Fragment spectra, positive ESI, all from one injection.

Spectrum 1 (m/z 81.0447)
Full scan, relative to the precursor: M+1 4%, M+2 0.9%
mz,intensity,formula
53.998,162,
54.034,999,C3H4N+
55.997,54,
81.045,508,precursor
Assignment: Ion formula C4H5N2+; adduct and structure open. tR 1950 s. CE 53.
Chance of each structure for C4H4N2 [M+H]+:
  Pyrimidine, c1cncnc1: 0.14
  Pyrazine, c1cnccn1: 0.08
  something else: 0.78

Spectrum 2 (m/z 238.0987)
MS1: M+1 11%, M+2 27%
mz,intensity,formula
89.039,102,C7H5+
115.054,99,C9H7+
116.063,102,C9H8+•
125.016,999,C7H6Cl+
128.062,68,
129.070,82,C10H9+
179.063,85,
207.058,82,
220.090,63,
238.100,179,precursor
Assignment: Tentative: Ketamine (C13H16ClNO, [M+H]+), CNC1(c2ccccc2Cl)CCCCC1=O, or a close isomer. (Benzene and substituted derivatives). tR 1957 s. CE 53.

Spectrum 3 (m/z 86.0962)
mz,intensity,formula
56.050,328,C3H6N+
58.066,467,C3H8N+
69.088,100,
71.073,853,
86.097,999,precursor
Assignment: Ion formula C5H12N+; adduct and structure open. Class: Organonitrogen compounds. tR 1957 s. CE 53.

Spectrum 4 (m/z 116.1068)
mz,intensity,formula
70.065,999,C4H8N+
71.013,342,
88.035,70,
88.039,322,
Assignment: Ion formula C6H14NO+; adduct and structure open. tR 1958 s. CE 53.

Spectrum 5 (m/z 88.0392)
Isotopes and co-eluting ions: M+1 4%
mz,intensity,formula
70.029,43,C3H4NO+
70.065,113,
71.013,999,C3H3O2+
88.039,211,precursor
Assignment: Ion formula C3H6NO2+; adduct and structure open. tR 1960 s. CE 53.

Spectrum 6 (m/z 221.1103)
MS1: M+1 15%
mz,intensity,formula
71.991,199,C2H2NS+
90.037,271,C3H8NS+
105.070,225,C8H9+
143.846,205,
164.054,223,C9H10NS+
221.111,999,precursor
Assignment: Best structure, with high confidence: Xylazine, Cc1cccc(C)c1NC1=NCCCS1 (C12H16N2S, [M+H]+). Class: Benzene and substituted derivatives. tR 1961 s. CE 53.
Chance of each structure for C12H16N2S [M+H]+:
  Xylazine, Cc1cccc(C)c1NC1=NCCCS1: 0.90
  something else: 0.10

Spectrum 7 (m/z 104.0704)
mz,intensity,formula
52.911,76,
58.066,885,C3H8N+
60.081,999,C3H10N+
88.935,82,
Assignment: C4H10NO2+; most likely C4H9NO2 as [M+H]+. No structure assigned. tR 1968 s. CE 53.
Chance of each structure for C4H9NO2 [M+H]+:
  N-Ethylglycine, CCNCC(=O)O: 0.33
  Dimethylglycine, CN(C)CC(=O)O: 0.10
  2-aminobutyric acid, CCC(N)C(=O)O: 0.04
  something else: 0.53

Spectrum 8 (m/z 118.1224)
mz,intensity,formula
55.055,345,C4H7+
58.066,446,C3H8N+
59.073,193,
72.081,999,C4H10N+
96.103,97,
118.123,229,precursor
Assignment: Ion formula C6H16NO+; adduct and structure open. Class: Organonitrogen compounds. tR 1968 s. CE 53.
Chance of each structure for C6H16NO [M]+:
  2-methylcholine, CC(O)C[N+](C)(C)C: 0.10
  something else: 0.90

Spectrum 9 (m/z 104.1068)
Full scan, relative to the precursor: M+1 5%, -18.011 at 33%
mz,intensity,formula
58.066,414,C3H8N+ dimethyliminium
59.073,34,
60.081,515,C3H10N+ protonated trimethylamine
104.107,999,precursor
Assignment: Best structure, with high confidence: Choline, C[N+](C)(C)CCO (C5H14NO, [M]+). Class: Organonitrogen compounds. tR 1971 s. CE 53.
Chance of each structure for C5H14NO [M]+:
  Choline, C[N+](C)(C)CCO: 0.92
  something else: 0.08

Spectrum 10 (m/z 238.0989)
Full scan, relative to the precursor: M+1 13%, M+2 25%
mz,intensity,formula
89.039,112,C7H5+
115.054,77,C9H7+
116.062,63,
125.016,999,C7H6Cl+
128.062,100,C10H8+•
128.855,46,
129.071,69,C10H9+
179.062,95,C11H12Cl+
220.090,79,C13H15ClN+
238.100,183,precursor
Assignment: Ion formula C13H17ClNO+; adduct and structure open. Class: Benzene and substituted derivatives. tR 1978 s. CE 53.

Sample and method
Organism or sample type: Rattus norvegicus
Instrument: Thermo Q Exactive Orbitrap
Run details: time: 3 weeks treatment; health: control (group housed); dose: 15 mg/kg/day; treatment: fluoxetine; material: serum; group: Control
Data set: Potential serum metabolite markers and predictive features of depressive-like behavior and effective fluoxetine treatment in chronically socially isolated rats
